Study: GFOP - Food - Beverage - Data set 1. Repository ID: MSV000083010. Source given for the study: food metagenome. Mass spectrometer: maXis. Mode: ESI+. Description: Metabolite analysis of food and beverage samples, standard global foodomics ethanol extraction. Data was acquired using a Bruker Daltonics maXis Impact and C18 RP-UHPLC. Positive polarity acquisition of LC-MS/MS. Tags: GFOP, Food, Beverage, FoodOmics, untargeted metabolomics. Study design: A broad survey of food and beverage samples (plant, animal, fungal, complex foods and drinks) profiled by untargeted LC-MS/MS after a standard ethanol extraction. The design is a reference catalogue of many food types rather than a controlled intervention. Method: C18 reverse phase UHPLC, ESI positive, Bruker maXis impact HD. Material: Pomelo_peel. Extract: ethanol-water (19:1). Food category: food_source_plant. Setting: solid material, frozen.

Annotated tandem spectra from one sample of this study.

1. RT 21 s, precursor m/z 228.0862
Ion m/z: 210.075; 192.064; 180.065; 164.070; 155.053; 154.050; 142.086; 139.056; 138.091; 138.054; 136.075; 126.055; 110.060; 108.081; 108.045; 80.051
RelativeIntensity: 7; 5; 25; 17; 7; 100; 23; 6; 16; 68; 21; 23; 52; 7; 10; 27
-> Composition C10H14NO5+; not identified further.
Peaks:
  108.045 = C6H6NO+ (C4H8O4 lost)
  108.081 = C7H10N+ (C3H4O5 lost)
  110.060 = C6H8NO+ (C4H6O4 lost)
  126.055 = C6H8NO2+ (C4H6O3 lost)
  136.075 = C8H10NO+ (C2H4O4 lost)
  138.054 = C7H8NO2+ (C3H6O3 lost)
  138.091 = C8H12NO+ (C2H2O4 lost)
  142.086 = C7H12NO2+ (C3H2O3 lost)
  154.050 = C7H8NO3+ (C3H6O2 lost)
  164.070 = C9H10NO2+ (CH2O2 + H2O lost)
  180.065 = C9H10NO3+ (CH4O2 lost)
  192.064 = C10H10NO3+ (2 H2O lost)
  210.075 = C10H12NO4+ (H2O lost)

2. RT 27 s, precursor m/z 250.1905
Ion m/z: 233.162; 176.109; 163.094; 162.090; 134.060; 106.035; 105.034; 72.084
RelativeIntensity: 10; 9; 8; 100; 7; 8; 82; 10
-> Likely formula C14H23N3O ([M+H]+, ion C14H24N3O+). Class: Benzene and substituted derivatives.
Peaks:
  105.034 = C7H5O+ (C7H19N3 lost)
  134.060 = C8H8NO+ (C6H16N2 lost)
  162.090 = C10H12NO+ (C4H12N2 lost)
Possible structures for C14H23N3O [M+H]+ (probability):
  N-[4-(3-aminopropylamino)butyl]benzamide, NCCCNCCCCNC(=O)c1ccccc1: 30%
  N-[3-(4-aminobutylamino)propyl]benzamide, NCCCCNCCCNC(=O)c1ccccc1 (in silico): 12%
  other: 58%

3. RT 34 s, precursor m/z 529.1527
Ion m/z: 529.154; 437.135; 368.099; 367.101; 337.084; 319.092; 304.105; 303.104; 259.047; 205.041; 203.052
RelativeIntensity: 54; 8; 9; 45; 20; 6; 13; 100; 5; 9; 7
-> Unassigned.

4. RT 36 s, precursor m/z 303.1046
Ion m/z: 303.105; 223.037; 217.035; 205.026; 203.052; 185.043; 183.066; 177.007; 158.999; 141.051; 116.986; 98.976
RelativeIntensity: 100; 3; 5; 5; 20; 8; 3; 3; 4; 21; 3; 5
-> Likely formula C11H20O8 ([M+Na]+, ion C11H20NaO8+).
Peaks:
  141.051 = C5H10NaO3+ (C6H10O5 lost)
  185.043 = C6H10NaO5+ (C5H10O3 lost)
  203.052 = C6H12NaO6+ (C5H8O2 lost)
  303.105 = C11H20NaO8+ (precursor)

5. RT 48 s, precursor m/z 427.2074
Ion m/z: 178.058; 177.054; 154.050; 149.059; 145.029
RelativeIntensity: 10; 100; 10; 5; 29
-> Likely formula C20H30N2O8 ([M+H]+, ion C20H31N2O8+). Class: Cinnamic acids and derivatives.
Peaks:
  145.029 = C9H5O2+
  149.059 = C9H9O2+
  154.050 = C7H8NO3+
  177.054 = C10H9O3+
Possible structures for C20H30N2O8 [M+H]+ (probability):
  COc1cc(C=CC(=O)NCCCCNCC(=O)C(O)C(O)C(O)CO)ccc1O (in silico): 21%
  other: 79%

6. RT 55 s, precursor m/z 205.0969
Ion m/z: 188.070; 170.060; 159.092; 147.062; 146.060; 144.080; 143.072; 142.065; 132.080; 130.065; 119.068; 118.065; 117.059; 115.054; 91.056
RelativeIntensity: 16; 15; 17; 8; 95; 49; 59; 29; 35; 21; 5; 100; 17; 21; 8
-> Putatively Tryptophan (C11H12N2O2, [M+H]+): NC(Cc1c[nH]c2ccccc12)C(=O)O. Compound class: Organoheterocyclic compounds / Indoles and derivatives.
Peaks:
  115.054 = C9H7+ (C2H6N2O2 lost)
  118.065 = C8H8N+ (piece *c1c[nH]c2ccccc12)
  130.065 = C9H8N+ indolylmethyl (quinolinium)
  132.080 = C9H10N+ (piece *Cc1c[nH]c2ccccc12)
  142.065 = C10H8N+ (CH5NO2 lost)
  143.072 = C10H9N+•
  144.080 = C10H10N+ (CH3NO2 lost)
  146.060 = C9H8NO+ (C2H5NO lost)
  159.092 = C10H11N2+ tryptophan immonium
  170.060 = C11H8NO+ (H2O + NH3 lost)
  188.070 = C11H10NO2+ (NH3 lost)

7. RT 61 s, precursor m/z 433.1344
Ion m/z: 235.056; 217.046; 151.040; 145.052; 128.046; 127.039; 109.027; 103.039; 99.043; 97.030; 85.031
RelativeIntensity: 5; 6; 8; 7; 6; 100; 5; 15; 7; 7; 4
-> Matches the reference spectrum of Licoagroside B. Formula C18H24O12, ion [M+H]+, structure Cc1occc(=O)c1OC1OC(COC(=O)CC(C)(O)CC(=O)O)C(O)C(O)C1O. Isomers are not excluded. Belongs to Lipids and lipid-like molecules / Saccharolipids.
Peaks:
  99.043 = C5H7O2+
  103.039 = C4H7O3+
  127.039 = C6H7O3+

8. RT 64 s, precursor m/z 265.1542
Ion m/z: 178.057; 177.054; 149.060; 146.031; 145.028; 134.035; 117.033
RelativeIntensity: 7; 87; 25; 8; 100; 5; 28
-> Feruloylputrescine, C14H20N2O3, [M+H]+, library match (level 2). SMILES COc1cc(C=CC(=O)NCCCCN)ccc1O A positional isomer or stereoisomer could give the same spectrum. Compound class: Phenylpropanoids and polyketides / Cinnamic acids and derivatives.
Peaks:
  117.033 = C8H5O+ (C6H16N2O2 lost)
  145.028 = C9H5O2+ (C5H16N2O lost)
  149.060 = C9H9O2+ (piece *C=Cc1ccc(O)c(OC)c1)
  177.054 = C10H9O3+ feruloyl acylium

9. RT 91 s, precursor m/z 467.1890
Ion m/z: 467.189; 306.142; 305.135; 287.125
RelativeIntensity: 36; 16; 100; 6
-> Likely formula C21H32O10 ([M+Na]+, ion C21H32NaO10+).
Peaks:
  287.125 = C15H20NaO4+ (C6H12O6 lost)
  305.135 = C15H22NaO5+ (C6H10O5 lost)
  467.189 = C21H32NaO10+ (precursor)

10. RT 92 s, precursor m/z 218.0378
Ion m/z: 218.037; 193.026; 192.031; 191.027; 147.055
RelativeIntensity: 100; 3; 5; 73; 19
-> 5-Hydroxythiabendazole, C10H7N3OS, [M+H]+, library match (level 2). SMILES c12ccc(O)cc1[nH]c(-c1cscn1)n2. (Benzimidazoles).
Peaks:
  147.055 = C8H7N2O+ (C2HNS lost)
  191.027 = C9H7N2OS+ (HCN lost)
  218.037 = C10H8N3OS+ (precursor)

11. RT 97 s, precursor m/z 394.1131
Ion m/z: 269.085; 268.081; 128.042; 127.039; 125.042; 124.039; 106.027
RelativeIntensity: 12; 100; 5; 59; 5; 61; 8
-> Likely formula C18H19NO9 ([M+H]+, ion C18H20NO9+).
Peaks:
  124.039 = C6H6NO2+
  127.039 = C6H7O3+
  268.081 = C12H14NO6+ (C6H6O3 lost)
Possible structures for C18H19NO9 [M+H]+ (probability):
  Cc1occc(=O)c1OC1OC(COC(=O)c2cccnc2)C(O)C(O)C1O (in silico): 23%
  other: 77%

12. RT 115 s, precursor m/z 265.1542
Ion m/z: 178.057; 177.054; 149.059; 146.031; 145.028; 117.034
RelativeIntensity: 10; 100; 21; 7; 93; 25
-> Feruloylputrescine, C14H20N2O3, [M+H]+, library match (level 2). SMILES COc1cc(C=CC(=O)NCCCCN)ccc1O. Belongs to Phenylpropanoids and polyketides / Cinnamic acids and derivatives.
Peaks:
  117.034 = C8H5O+ (C6H16N2O2 lost)
  145.028 = C9H5O2+ (C5H16N2O lost)
  149.059 = C9H9O2+ (piece *C=Cc1ccc(O)c(OC)c1)
  177.054 = C10H9O3+ feruloyl acylium

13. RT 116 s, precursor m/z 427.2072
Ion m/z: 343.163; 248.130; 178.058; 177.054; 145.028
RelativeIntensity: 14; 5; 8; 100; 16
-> Likely formula C20H30N2O8 ([M+H]+, ion C20H31N2O8+). Class: Cinnamic acids and derivatives.
Peaks:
  145.028 = C9H5O2+
  177.054 = C10H9O3+
  343.163 = C19H23N2O4+ (CH8O4 lost)
Possible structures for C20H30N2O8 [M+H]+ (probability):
  COc1cc(C=CC(=O)NCCCCNCC(=O)C(O)C(O)C(O)CO)ccc1O (in silico): 21%
  other: 79%

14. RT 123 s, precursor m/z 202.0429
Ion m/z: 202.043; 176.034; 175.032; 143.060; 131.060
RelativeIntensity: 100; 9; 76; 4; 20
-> [M+H]+, C10H7N3S, c1ccc2[nH]c(-c3cscn3)nc2c1, Thiabendazole [level 2] No standard was run, so an isomer is possible. Class: Organoheterocyclic compounds > Benzimidazoles.
Peaks:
  131.060 = C8H7N2+ (C2HNS lost)
  143.060 = C9H7N2+ (CHNS lost)
  175.032 = C9H7N2S+ (HCN lost)
  202.043 = C10H8N3S+ (precursor)

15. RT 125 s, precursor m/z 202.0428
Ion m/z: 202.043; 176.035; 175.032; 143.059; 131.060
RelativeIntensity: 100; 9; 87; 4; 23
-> C10H7N3S, seen as [M+H]+. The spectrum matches Thiabendazole, [nH]1c(-c2cscn2)nc2ccccc12 (MSI level 2). No standard was run, so an isomer is possible. (Organoheterocyclic compounds / Benzimidazoles).
Peaks:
  131.060 = C8H7N2+ (C2HNS lost)
  143.059 = C9H7N2+ (CHNS lost)
  175.032 = C9H7N2S+ (HCN lost)
  202.043 = C10H8N3S+ (precursor)

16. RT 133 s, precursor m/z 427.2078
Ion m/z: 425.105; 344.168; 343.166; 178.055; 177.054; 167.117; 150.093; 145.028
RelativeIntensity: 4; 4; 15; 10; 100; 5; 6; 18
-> Likely formula C20H30N2O8 ([M+H]+, ion C20H31N2O8+). Class: Cinnamic acids and derivatives.
Peaks:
  145.028 = C9H5O2+
  167.117 = C9H15N2O+
  177.054 = C10H9O3+
  343.166 = C19H23N2O4+ (CH8O4 lost)
Possible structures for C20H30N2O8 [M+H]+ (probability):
  COc1cc(C=CC(=O)NCCCCNCC(=O)C(O)C(O)C(O)CO)ccc1O (in silico): 21%
  other: 79%

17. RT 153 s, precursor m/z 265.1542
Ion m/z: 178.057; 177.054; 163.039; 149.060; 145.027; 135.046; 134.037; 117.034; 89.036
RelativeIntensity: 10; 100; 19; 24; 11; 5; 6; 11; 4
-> C14H20N2O3, seen as [M+H]+; assigned to Feruloylputrescine, COc1cc(C=CC(=O)NCCCCN)ccc1O. Class: Cinnamic acids and derivatives.
Peaks:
  117.034 = C8H5O+ (C6H16N2O2 lost)
  149.060 = C9H9O2+ (piece *C=Cc1ccc(O)c(OC)c1)
  163.039 = C9H7O3+ caffeoyl acylium
  177.054 = C10H9O3+ feruloyl acylium
Possible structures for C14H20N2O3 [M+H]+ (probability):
  Feruloylputrescine, COc1cc(C=CC(=O)NCCCCN)ccc1O: 93%
  other: 7%

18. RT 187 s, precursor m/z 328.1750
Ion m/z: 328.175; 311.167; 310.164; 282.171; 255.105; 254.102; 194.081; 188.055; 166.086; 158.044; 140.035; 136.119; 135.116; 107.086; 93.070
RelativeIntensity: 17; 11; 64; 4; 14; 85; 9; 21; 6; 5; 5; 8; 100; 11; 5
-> Likely formula C16H25NO6 ([M+H]+, ion C16H26NO6+).
Peaks:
  93.070 = C7H9+
  107.086 = C8H11+
  135.116 = C10H15+ (C6H11NO6 lost)
  140.035 = C6H6NO3+ (C10H20O3 lost)
  158.044 = C6H8NO4+ (C10H18O2 lost)
  166.086 = C9H12NO2+ (C7H14O4 lost)
  188.055 = C7H10NO5+ (C9H16O lost)
  194.081 = C10H12NO3+ (C6H14O3 lost)
  254.102 = C12H16NO5+ (C4H10O lost)
  282.171 = C15H24NO4+ (CH2O2 lost)
  310.164 = C16H24NO5+ (H2O lost)
  328.175 = C16H26NO6+ (precursor)

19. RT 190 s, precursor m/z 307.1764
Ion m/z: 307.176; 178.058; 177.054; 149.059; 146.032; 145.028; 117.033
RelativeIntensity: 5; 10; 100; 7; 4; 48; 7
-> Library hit: Feruloyl agmatine; C15H22N4O3; [M+H]+; COc1cc(C=CC(=O)NCCCCN=C(N)N)ccc1O. (Cinnamic acids and derivatives).
Peaks:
  117.033 = C8H5O+ (C7H18N4O2 lost)
  145.028 = C9H5O2+ (C6H18N4O lost)
  149.059 = C9H9O2+ (piece *C=Cc1ccc(O)c(OC)c1)
  177.054 = C10H9O3+ feruloyl acylium
  307.176 = C15H23N4O3+ (precursor)

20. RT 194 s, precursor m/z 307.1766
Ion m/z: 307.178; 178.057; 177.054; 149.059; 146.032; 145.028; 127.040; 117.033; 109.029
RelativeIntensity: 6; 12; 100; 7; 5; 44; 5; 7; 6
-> Tentative: Feruloyl agmatine (C15H22N4O3, [M+H]+), COc1cc(C=CC(=O)NCCCCN=C(N)N)ccc1O, or a close isomer. Class: Phenylpropanoids and polyketides > Cinnamic acids and derivatives.
Peaks:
  117.033 = C8H5O+ (C7H18N4O2 lost)
  145.028 = C9H5O2+ (C6H18N4O lost)
  149.059 = C9H9O2+ (C6H14N4O lost)
  177.054 = C10H9O3+ (C5H14N4 lost)
  307.178 = C15H23N4O3+ (precursor)

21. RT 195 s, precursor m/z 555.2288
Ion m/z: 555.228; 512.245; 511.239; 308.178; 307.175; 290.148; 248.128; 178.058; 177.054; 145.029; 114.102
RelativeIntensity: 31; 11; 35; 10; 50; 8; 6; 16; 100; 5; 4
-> Unknown.

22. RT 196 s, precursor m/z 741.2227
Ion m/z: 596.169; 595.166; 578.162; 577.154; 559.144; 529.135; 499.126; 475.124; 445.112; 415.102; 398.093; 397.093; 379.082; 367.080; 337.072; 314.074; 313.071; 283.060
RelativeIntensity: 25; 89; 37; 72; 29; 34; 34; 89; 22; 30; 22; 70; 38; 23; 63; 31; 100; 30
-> Likely formula C33H40O19 ([M+H]+, ion C33H41O19+). Class: Flavonoids.
Peaks:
  283.060 = C16H11O5+
  313.071 = C17H13O6+
  367.080 = C20H15O7+
  415.102 = C21H19O9+
  445.112 = C22H21O10+
  475.124 = C23H23O11+
  529.135 = C26H25O12+
  559.144 = C27H27O13+ (C6H14O6 lost)
  577.154 = C27H29O14+ (C6H12O5 lost)
  578.162 = C27H30O14+•
  595.166 = C27H31O15+ (C6H10O4 lost)

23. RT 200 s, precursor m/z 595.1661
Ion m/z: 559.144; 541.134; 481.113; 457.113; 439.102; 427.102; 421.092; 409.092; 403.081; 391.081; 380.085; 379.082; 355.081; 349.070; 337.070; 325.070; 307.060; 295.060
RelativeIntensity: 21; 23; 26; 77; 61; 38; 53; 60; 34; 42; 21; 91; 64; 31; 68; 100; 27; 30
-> C27H30O15, seen as [M+H]+. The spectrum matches Vicenin 2, O=c1cc(-c2ccc(O)cc2)oc2c(C3OC(CO)C(O)C(O)C3O)c(O)c(C3OC(CO)C(O)C(O)C3O)c(O)c12 (MSI level 2). The spectrum does not separate it from 5,7-dihydroxy-3-(4-hydroxyphenyl)-6,8-bis[3,4,5-trihydroxy-6-(hydroxymethyl)oxan-2-yl]chromen-4-one (O=c1c(-c2ccc(O)cc2)coc2c(C3OC(CO)C(O)C(O)C3O)c(O)c(C3OC(CO)C(O)C(O)C3O)c(O)c12). Belongs to Phenylpropanoids and polyketides / Flavonoids.
Peaks:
  295.060 = C17H11O5+
  307.060 = C18H11O5+
  325.070 = C18H13O6+
  337.070 = C19H13O6+
  355.081 = C19H15O7+
  427.102 = C22H19O9+ (C5H12O6 lost)
  457.113 = C23H21O10+ (C4H10O5 lost)
  481.113 = C25H21O10+ (C2H10O5 lost)
  541.134 = C27H25O12+ (3 H2O lost)
  559.144 = C27H27O13+ (2 H2O lost)

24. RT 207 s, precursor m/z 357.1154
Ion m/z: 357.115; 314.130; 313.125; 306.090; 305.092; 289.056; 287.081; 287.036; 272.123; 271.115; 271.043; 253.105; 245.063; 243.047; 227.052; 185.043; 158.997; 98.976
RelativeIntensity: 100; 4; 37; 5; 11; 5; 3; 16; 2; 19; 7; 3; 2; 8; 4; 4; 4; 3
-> Likely formula C14H22O9 ([M+Na]+, ion C14H22NaO9+).
Peaks:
  227.052 = C8H12NaO6+ (C6H10O3 lost)
  243.047 = C8H12NaO7+ (C6H10O2 lost)
  245.063 = C8H14NaO7+ (C6H8O2 lost)
  253.105 = C11H18NaO5+ (C3H4O4 lost)
  271.043 = C9H12NaO8+ (C5H10O lost)
  271.115 = C11H20NaO6+ (C3H2O3 lost)
  287.036 = C9H12NaO9+ (C5H10 lost)
  313.125 = C13H22NaO7+ (CO2 lost)
  357.115 = C14H22NaO9+ (precursor)
Possible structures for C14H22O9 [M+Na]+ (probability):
  C=CC(C)(C)OC1OC(COC(=O)CC(=O)O)C(O)C(O)C1O (in silico): 6%
  CC(C)=CCOC1OC(COC(=O)CC(=O)O)C(O)C(O)C1O (in silico): 4%
  other: 90%

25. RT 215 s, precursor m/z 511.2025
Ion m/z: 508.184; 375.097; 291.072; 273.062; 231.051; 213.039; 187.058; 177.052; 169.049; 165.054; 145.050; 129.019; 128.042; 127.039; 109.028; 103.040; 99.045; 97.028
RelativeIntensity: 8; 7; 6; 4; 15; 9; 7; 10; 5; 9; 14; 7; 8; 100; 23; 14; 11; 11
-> Likely formula C21H34O14 ([M+H]+, ion C21H35O14+).
Peaks:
  97.028 = C5H5O2+
  109.028 = C6H5O2+
  127.039 = C6H7O3+
  129.019 = C5H5O4+
  145.050 = C6H9O4+
  165.054 = C9H9O3+
  169.049 = C8H9O4+
  213.039 = C9H9O6+

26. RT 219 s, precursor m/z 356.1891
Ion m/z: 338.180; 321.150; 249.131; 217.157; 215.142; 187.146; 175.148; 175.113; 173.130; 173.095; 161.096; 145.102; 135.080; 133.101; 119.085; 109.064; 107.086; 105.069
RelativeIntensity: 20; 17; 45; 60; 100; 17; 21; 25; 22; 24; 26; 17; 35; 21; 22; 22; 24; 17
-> Composition C18H30NO4S+; not identified further.
Peaks:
  105.069 = C8H9+
  107.086 = C8H11+
  109.064 = C7H9O+
  119.085 = C9H11+
  133.101 = C10H13+
  135.080 = C9H11O+
  145.102 = C11H13+
  161.096 = C11H13O+ (C7H17NO3S lost)
  173.095 = C12H13O+ (C6H17NO3S lost)
  175.148 = C13H19+ (C5H11NO4S lost)
  215.142 = C15H19O+ (C3H11NO3S lost)
  217.157 = C15H21O+ (C3H9NO3S lost)
  249.131 = C15H21OS+ (C3H9NO3 lost)
  321.150 = C18H25O3S+ (H2O + NH3 lost)

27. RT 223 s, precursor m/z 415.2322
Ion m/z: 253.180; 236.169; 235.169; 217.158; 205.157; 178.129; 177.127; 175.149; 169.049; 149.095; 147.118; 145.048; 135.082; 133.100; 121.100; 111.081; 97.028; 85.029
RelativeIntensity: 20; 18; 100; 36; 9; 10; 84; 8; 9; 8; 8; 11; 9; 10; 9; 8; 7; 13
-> Likely formula C21H34O8 ([M+H]+, ion C21H35O8+). Class: Prenol lipids.
Peaks:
  85.029 = C4H5O2+
  97.028 = C5H5O2+
  111.081 = C7H11O+
  121.100 = C9H13+
  133.100 = C10H13+
  147.118 = C11H15+
  169.049 = C8H9O4+
  175.149 = C13H19+
  177.127 = C12H17O+
  217.158 = C15H21O+ (C6H14O7 lost)
  235.169 = C15H23O2+ (C6H12O6 lost)
  253.180 = C15H25O3+ (C6H10O5 lost)

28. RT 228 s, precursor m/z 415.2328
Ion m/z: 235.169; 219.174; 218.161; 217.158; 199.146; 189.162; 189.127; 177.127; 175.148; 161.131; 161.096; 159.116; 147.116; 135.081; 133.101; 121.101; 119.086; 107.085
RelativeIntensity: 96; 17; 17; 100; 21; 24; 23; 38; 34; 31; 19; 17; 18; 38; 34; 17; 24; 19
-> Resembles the [M+H]+ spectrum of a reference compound (CC1=C2CC(O)(C(C)(C)O)C(OC3OC(CO)C(O)C(O)C3O)CC(C)C2CC1=O, m/z 431.2276); the precursor differs by -O. (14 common, 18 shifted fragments) Likely C21H34O8, observed as [M+H]+. The link is tentative.
Peaks:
  107.085 = C8H11+
  119.086 = C9H11+
  121.101 = C9H13+
  133.101 = C10H13+
  135.081 = C9H11O+
  147.116 = C11H15+
  159.116 = C12H15+
  161.096 = C11H13O+
  175.148 = C13H19+
  177.127 = C12H17O+
  189.127 = C13H17O+
  189.162 = C14H21+
  217.158 = C15H21O+ (C6H14O7 lost)
  235.169 = C15H23O2+ (C6H12O6 lost)

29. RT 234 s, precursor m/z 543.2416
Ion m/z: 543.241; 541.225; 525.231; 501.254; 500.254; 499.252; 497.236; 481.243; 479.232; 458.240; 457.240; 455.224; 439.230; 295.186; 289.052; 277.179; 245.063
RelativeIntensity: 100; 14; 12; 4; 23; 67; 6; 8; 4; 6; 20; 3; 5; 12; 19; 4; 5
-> Likely formula C24H40O12 ([M+Na]+, ion C24H40NaO12+).
Peaks:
  245.063 = C8H14NaO7+
  277.179 = C17H25O3+
  289.052 = C9H14NaO9+
  455.224 = C21H36NaO9+ (C3H4O3 lost)
  457.240 = C21H38NaO9+ (C3H2O3 lost)
  497.236 = C23H38NaO10+ (CH2O2 lost)
  499.252 = C23H40NaO10+ (CO2 lost)
  525.231 = C24H38NaO11+ (H2O lost)
  543.241 = C24H40NaO12+ (precursor)
